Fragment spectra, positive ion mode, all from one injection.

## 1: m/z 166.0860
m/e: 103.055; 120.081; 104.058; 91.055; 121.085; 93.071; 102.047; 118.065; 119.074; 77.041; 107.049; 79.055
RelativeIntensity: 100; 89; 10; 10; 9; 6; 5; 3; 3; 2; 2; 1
annotation: C8H7+ (loss of CH5NO2); C8H10N+ phenylalanine immonium; -; -; -; -; -; -; -; -; -; -
-> Phenylalanine, C9H11NO2, [M+H]+, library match (level 2). SMILES NC(Cc1ccccc1)C(=O)O. Compound class: Carboxylic acids and derivatives. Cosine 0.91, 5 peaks. Observed at 0.5 min.

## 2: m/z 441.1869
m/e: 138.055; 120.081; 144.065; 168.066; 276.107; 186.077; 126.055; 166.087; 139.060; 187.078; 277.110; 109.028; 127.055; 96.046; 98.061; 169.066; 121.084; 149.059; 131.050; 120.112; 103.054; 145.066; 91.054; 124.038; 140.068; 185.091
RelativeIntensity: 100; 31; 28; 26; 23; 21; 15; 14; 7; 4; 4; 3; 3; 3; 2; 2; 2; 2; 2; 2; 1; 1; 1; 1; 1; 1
annotation: C7H8NO2+; C8H10N+; C6H10NO3+; C8H10NO3+; C11H18NO7+; C8H12NO4+; C6H8NO2+; -; -; -; -; -; -; -; -; -; -; -; -; -; -; -; -; -; -; -
-> C20H29N2O9+; most likely C20H28N2O9 as [M+H]+. No structure assigned. Confidence 0.99. Observed at 0.5 min.

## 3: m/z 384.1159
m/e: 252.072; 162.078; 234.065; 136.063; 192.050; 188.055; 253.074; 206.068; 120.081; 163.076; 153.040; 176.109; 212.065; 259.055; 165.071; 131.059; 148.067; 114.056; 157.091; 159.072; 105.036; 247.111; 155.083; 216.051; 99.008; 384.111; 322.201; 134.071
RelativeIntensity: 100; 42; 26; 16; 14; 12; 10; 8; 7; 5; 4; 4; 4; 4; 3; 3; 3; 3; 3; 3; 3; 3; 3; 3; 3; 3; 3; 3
annotation: -; C7H8N5+; -; C7H8N2O+•; C6H10NO6+; C7H10NO5+; -; C8H8N5O2+; -; -; -; -; -; -; -; -; -; -; -; -; -; -; -; -; -; precursor; -; -
-> C14H17N5O8, [M+H]+: S-N6-succinyladenosine or an isomer (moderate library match). O=C(O)CC(Nc1ncnc2c1ncn2C1OC(CO)C(O)C1O)C(=O)O. Class: Purine nucleosides. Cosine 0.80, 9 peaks. Observed at 0.7 min.

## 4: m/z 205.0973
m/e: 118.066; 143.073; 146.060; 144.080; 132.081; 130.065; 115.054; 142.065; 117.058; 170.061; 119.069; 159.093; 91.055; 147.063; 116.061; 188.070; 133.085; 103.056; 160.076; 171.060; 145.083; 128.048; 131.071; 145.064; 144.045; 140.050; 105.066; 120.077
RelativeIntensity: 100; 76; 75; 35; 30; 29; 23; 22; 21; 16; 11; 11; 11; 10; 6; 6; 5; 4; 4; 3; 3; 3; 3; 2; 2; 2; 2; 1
annotation: C8H8N+ (*c1c[nH]c2ccccc12); C10H9N+•; C9H8NO+ (loss of C2H5NO); C10H10N+ (loss of CH3NO2); C9H10N+ (*Cc1c[nH]c2ccccc12); C9H8N+ indolylmethyl (quinolinium); C9H7+ (loss of C2H6N2O2); C10H8N+ (loss of CH5NO2); -; C11H8NO+ (loss of H2O + NH3); -; -; C7H7+; -; -; C11H10NO2+ (loss of NH3); -; -; -; -; -; -; -; -; -; -; -; -
-> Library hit: Tryptophan; C11H12N2O2; [M+H]+; NC(Cc1c[nH]c2ccccc12)C(=O)O. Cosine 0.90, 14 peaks. Observed at 0.8 min.

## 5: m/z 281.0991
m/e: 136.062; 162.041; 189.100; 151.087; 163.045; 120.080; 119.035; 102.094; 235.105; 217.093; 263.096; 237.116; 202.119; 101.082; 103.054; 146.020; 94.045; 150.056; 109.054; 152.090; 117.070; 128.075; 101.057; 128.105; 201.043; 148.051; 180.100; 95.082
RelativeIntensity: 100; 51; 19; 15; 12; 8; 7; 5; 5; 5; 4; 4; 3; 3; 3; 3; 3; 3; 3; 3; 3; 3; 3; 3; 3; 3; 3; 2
annotation: C5H6N5+; C6H4N5O+; C9H11N5+•; C8H11N2O+; -; -; C5H3N4+; -; -; -; -; -; -; -; -; -; -; -; -; -; -; -; -; -; -; -; -; -
-> C10H13N6O4+; most likely C10H12N6O4 as [M+H]+. No structure assigned. Confidence 0.98. Observed at 0.9 min.
Chance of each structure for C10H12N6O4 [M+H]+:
  3-hydroxy-2-(7H-purin-6-ylcarbamoylamino)butanoic acid, CC(O)C(NC(=O)Nc1ncnc2nc[nH]c12)C(=O)O 0.20
  none of these 0.80

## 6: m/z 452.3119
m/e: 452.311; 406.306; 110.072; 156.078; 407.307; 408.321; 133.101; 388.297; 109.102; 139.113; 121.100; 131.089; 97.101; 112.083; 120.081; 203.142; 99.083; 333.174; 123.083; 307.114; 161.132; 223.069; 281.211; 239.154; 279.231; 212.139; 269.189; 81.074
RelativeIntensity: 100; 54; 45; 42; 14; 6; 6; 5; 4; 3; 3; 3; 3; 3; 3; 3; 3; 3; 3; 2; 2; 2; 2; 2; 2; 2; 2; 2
annotation: precursor; C23H40N3O3+ (loss of CH2O2); C5H8N3+; -; -; C23H42N3O3+ (loss of CO2); C10H13+; -; -; C9H15O+; C9H13+; -; C7H13+; -; C8H10N+; -; -; -; -; -; C12H17+; -; -; -; -; -; -; -
-> C24H42N3O5+; most likely C24H41N3O5 as [M+H]+. No structure assigned. Likely class: Carboxylic acids and derivatives. Confidence 0.90. Observed at 4.4 min.
Chance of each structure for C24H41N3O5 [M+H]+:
  O=C(O)CCCCCCCCCCCCCCCCC(=O)NC(Cc1cnc[nH]1)C(=O)O (in silico) 0.12
  O=C(CCCCCCCC1OC1CCCCCCCCO)NC(Cc1cnc[nH]1)C(=O)O (in silico) 0.04
  none of these 0.84

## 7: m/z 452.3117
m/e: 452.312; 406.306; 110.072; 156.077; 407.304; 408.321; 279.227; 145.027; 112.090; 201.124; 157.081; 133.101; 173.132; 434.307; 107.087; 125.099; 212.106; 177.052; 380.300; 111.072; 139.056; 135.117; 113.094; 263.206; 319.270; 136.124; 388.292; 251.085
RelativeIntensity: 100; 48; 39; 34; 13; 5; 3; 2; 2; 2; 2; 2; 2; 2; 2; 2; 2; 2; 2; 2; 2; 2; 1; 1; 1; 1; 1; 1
annotation: precursor; C23H40N3O3+ (loss of CH2O2); C5H8N3+; C6H10N3O2+; -; C23H42N3O3+ (loss of CO2); C13H31N2O4+; -; -; -; -; C10H13+; C13H17+; -; -; -; -; -; -; -; -; -; -; -; -; -; -; -
-> C24H42N3O5+; most likely C24H41N3O5 as [M+H]+. No structure assigned. Likely class: Carboxylic acids and derivatives. Confidence 0.92. Observed at 4.4 min.
Chance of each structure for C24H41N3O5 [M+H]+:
  O=C(O)CCCCCCCCCCCCCCCCC(=O)NC(Cc1cnc[nH]1)C(=O)O (in silico) 0.12
  O=C(CCCCCCCC1OC1CCCCCCCCO)NC(Cc1cnc[nH]1)C(=O)O (in silico) 0.04
  none of these 0.84

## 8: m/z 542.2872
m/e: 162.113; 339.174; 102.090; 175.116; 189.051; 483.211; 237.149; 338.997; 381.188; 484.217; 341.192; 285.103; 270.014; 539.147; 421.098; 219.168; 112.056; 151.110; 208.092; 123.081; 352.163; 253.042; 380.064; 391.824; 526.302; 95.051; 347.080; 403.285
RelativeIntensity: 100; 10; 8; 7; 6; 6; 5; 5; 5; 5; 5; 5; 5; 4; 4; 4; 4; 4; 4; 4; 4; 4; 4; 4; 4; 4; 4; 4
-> No annotation. Observed at 5.1 min.

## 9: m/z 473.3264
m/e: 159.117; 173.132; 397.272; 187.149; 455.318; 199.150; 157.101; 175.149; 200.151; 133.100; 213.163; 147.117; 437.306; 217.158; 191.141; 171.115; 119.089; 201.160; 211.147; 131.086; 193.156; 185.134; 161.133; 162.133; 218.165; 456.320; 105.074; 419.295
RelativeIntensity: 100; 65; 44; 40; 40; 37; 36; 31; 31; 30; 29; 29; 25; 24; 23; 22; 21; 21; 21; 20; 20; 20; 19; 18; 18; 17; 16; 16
annotation: C12H15+; C13H17+; C26H37O3+ (loss of C3H8O2); C14H19+; -; -; C12H13+; -; -; -; -; C11H15+; C29H41O3+ (loss of 2 H2O); C15H21O+; -; -; -; -; C16H19+; C10H11+; -; -; C12H17+; -; C15H22O+•; -; -; C29H39O2+ (loss of 3 H2O)
-> Composition C29H45O5+; not identified further. Confidence 1.00. Observed at 5.1 min.

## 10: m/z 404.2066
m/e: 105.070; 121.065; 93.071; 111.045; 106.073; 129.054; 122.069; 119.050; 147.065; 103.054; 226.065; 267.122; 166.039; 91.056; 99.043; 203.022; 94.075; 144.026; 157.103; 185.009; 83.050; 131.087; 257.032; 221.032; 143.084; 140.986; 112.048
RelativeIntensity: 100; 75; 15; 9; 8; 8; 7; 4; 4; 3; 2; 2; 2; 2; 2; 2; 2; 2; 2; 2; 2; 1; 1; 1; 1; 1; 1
annotation: C8H9+; C8H9O+; C7H9+; -; -; C6H9O3+; -; -; -; -; -; -; -; -; -; -; -; -; -; -; -; -; -; -; -; -; -
-> C22H30NO6+; most likely C22H26O6 as [M+NH4]+. No structure assigned. Confidence 0.99. Observed at 5.3 min.
Chance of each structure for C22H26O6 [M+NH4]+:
  Cc1ccc(C2OC3COC(c4ccc(C)cc4)OC3C(C(O)CO)O2)cc1 0.46
  Cc1ccc(C2OCC(C(O)C(O)C3COC(c4ccc(C)cc4)O3)O2)cc1 0.08
  Cc1ccccc1C1OC2COC(c3ccccc3C)OC2C(C(O)CO)O1 0.05
  Cc1ccc(C2OCC(C3OC(c4ccc(C)cc4)OC3C(O)CO)O2)cc1 0.05
  none of these 0.36

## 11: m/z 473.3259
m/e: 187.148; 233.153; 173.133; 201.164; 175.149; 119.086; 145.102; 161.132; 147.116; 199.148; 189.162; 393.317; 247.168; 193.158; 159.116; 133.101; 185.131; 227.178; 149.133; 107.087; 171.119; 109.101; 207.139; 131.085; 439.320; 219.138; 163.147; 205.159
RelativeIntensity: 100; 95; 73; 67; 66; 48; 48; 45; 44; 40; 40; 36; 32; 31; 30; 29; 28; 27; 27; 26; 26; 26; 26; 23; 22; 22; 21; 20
annotation: C14H19+; -; C13H17+; C15H21+; C13H19+; C9H11+; C11H13+; C12H17+; C11H15+; C15H19+; -; -; C16H23O2+; C13H21O+; C12H15+; C10H13+; C14H17+; -; C11H17+; -; -; C8H13+; -; C10H11+; -; C14H19O2+; -; -
-> Level 3: related to the [M+H]+ ion of ilexgeninA, CC1CCC2(C(=O)O)CCC3(C)C(=CCC4C5(C)CCC(O)C(C)(C(=O)O)C5CCC43C)C2C1(C)O, with -CH2O (-30.0106 Da). 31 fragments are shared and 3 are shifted. That gives C29H44O5 ([M+H]+). Treat the relationship as a lead only. Observed at 5.3 min.

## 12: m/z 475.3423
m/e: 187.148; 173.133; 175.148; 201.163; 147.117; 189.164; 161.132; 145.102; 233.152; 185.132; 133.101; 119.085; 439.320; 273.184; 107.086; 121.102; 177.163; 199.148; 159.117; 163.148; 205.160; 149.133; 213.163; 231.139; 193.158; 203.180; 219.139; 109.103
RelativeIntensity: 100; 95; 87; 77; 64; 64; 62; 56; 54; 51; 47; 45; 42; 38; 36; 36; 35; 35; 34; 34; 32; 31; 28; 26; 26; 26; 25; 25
annotation: C14H19+; C13H17+; C13H19+; C15H21+; C11H15+; C14H21+; C12H17+; C11H13+; -; C14H17+; C10H13+; C9H11+; C29H43O3+ (loss of 2 H2O); -; C8H11+; C9H13+; C13H21+; C15H19+; C12H15+; C12H19+; -; C11H17+; -; -; C13H21O+; -; C14H19O2+; -
-> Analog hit: ilexgeninA | CC1CCC2(C(=O)O)CCC3(C)C(=CCC4C5(C)CCC(O)C(C)(C(=O)O)C5CCC43C)C2C1(C)O | [M+H]+ | delta -27.9949 | -CO. (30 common, 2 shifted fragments) Ion C29H47O5+, neutral C29H46O5. The scaffold is a hypothesis. Observed at 5.4 min.

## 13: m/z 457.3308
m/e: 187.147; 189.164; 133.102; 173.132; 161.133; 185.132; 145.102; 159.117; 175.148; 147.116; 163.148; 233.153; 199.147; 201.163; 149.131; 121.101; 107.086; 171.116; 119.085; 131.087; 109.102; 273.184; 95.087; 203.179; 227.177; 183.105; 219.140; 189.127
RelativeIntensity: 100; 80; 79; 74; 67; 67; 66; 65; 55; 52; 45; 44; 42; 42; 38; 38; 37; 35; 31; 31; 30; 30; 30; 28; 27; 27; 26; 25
annotation: C14H19+; C14H21+; C10H13+; C13H17+; C12H17+; C14H17+; -; C12H15+; C13H19+; C11H15+; C12H19+; -; -; C15H21+; -; C9H13+; C8H11+; C13H15+; C9H11+; -; -; -; -; C15H23+; -; -; -; C13H17O+
-> Level 3: related to the [M+H-2H2O]+ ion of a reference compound, COC(=O)C(O)CC(C)C1CCC2C3CCC4CC(O)CCC4(C)C3CC(O)C12C, with +C4H6O (+70.0419 Da). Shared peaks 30, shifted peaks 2. That gives C29H45O4+. The formula is firmer than the structure. Observed at 5.4 min.

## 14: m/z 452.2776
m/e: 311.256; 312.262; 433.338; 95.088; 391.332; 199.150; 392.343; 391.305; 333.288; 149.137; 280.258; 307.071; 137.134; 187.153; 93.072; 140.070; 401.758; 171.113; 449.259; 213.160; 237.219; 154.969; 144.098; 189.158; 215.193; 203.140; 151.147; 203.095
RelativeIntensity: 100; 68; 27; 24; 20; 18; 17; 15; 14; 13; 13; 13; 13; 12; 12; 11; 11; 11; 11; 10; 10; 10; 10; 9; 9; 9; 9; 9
annotation: -; -; -; -; -; -; -; -; -; -; -; -; -; -; -; C7H10NO2+; -; -; -; -; -; -; -; -; -; -; -; -
-> [M+H]+ of LPE 16:1, C21H42NO7P (rule-based lipid annotation). Observed at 6.1 min.

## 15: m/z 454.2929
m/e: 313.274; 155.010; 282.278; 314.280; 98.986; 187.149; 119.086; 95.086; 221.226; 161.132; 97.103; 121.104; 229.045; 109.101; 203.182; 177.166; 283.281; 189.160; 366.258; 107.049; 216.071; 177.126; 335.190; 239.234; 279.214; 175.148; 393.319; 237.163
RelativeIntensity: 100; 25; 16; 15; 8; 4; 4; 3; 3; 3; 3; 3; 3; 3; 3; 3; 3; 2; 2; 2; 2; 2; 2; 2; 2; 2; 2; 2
annotation: C19H37O3+; C3H8O5P+; -; -; -; C14H19+; -; -; -; -; -; -; -; -; -; -; -; -; -; -; -; -; -; -; -; -; -; -
-> [M+H]+ of LPE 16:0, C21H44NO7P (rule-based lipid annotation). Branching and the place of the chain on the backbone are not determined. Observed at 6.5 min.

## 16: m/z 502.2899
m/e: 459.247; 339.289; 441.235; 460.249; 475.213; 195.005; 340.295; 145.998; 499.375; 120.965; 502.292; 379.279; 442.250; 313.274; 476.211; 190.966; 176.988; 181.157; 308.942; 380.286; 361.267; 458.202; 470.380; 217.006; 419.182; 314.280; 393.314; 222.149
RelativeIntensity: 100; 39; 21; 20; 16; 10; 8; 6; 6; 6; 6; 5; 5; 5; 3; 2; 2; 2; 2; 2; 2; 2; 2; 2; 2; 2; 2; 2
annotation: C21H41NaO7P+ (loss of C2H5N); C21H39O3+; -; -; -; -; -; C2H6NNaO3P+; -; -; precursor; -; -; C19H37O3+; -; -; -; -; -; -; -; -; -; -; -; -; -; -
-> C23H46NNaO7P+; most likely C23H46NO7P as [M+Na]+. No structure assigned. Likely class: Glycerophospholipids. Confidence 0.97. Observed at 6.6 min.

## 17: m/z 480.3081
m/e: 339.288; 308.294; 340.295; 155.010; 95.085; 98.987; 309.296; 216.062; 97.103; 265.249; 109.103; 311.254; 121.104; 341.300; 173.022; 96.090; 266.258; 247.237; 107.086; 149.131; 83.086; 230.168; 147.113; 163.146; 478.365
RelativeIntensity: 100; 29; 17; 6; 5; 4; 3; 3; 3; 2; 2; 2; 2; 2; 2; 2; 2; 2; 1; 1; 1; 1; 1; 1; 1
annotation: C21H39O3+; C20H38NO+; -; C3H8O5P+; C7H11+; -; -; -; -; -; -; -; -; -; -; -; -; -; -; -; -; -; -; -; -
-> lysophosphatidylethanolamine; LPE 18:1; C23H46NO7P; [M+H]+. Observed at 6.6 min.

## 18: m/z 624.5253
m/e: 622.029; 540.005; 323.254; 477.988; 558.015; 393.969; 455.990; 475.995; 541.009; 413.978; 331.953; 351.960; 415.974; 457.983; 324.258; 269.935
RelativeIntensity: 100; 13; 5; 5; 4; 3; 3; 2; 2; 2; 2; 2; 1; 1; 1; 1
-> Unassigned. Observed at 7.1 min.

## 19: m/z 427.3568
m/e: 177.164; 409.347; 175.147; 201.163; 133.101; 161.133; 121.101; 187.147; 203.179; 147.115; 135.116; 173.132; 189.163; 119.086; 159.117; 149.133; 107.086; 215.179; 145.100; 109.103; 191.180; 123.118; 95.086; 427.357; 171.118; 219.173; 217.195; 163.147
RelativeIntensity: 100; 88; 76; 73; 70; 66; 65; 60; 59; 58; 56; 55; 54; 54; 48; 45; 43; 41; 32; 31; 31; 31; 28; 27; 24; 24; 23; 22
annotation: C13H21+; C29H45O+ (loss of H2O); -; C15H21+; C10H13+; C12H17+; C9H13+; -; C15H23+; -; C10H15+; C13H17+; C14H21+; C9H11+; C12H15+; C11H17+; C8H11+; C16H23+; C11H13+; -; C14H23+; C9H15+; C7H11+; precursor; -; -; C16H25+; C12H19+
-> Composition C29H47O2+; not identified further. Confidence 0.98. Observed at 7.3 min.

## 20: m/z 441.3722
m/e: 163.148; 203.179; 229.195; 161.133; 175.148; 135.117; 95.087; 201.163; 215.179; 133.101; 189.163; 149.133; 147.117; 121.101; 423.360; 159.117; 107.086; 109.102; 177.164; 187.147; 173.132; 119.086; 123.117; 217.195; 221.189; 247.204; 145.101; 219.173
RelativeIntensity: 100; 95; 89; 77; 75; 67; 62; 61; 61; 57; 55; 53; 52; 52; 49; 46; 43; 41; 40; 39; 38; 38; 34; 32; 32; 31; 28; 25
annotation: C12H19+; C15H23+; C17H25+; C12H17+; C13H19+; C10H15+; -; C15H21+; C16H23+; C10H13+; C14H21+; C11H17+; C11H15+; C9H13+; C30H47O+ (loss of H2O); C12H15+; C8H11+; C8H13+; C13H21+; C14H19+; C13H17+; C9H11+; C9H15+; C16H25+; C15H25O+; -; C11H13+; C15H23O+
-> Putatively Soyaspongenol C (C30H48O2, [M+H]+): CC1(C)C=CC2(C)CCC3(C)C(=CCC4C5(C)CCC(O)C(C)(CO)C5CCC43C)C2C1. Compound class: Lipids and lipid-like molecules > Prenol lipids. Observed at 7.3 min.

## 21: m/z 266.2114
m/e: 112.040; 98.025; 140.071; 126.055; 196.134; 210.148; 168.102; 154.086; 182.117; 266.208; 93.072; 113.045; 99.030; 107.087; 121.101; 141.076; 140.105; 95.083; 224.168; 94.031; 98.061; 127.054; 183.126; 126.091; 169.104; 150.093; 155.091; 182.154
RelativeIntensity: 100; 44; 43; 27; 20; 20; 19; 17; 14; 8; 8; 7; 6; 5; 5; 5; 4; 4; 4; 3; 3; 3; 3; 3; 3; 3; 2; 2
annotation: C5H6NO2+; -; C7H10NO2+; C6H8NO2+; -; -; C9H14NO2+ (loss of C7H14); C8H12NO2+; C10H16NO2+ (loss of C6H12); precursor; -; -; -; -; C9H13+; -; -; -; -; -; -; -; -; -; -; -; -; -
-> Composition C16H28NO2+; not identified further. Confidence 0.98. Observed at 7.3 min.

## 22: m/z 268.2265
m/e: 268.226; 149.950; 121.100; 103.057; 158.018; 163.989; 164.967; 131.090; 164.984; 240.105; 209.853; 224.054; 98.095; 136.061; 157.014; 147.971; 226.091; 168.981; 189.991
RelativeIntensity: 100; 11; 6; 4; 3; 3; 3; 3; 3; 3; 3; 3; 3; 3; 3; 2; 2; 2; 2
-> No confident match or formula. Observed at 7.8 min.

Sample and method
Organism: Mus musculus
MS platform: impact
Extract: methanol-water (1:1)
Method: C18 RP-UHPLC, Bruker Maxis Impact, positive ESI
Health: healthy
Material: caecum tissue
Project: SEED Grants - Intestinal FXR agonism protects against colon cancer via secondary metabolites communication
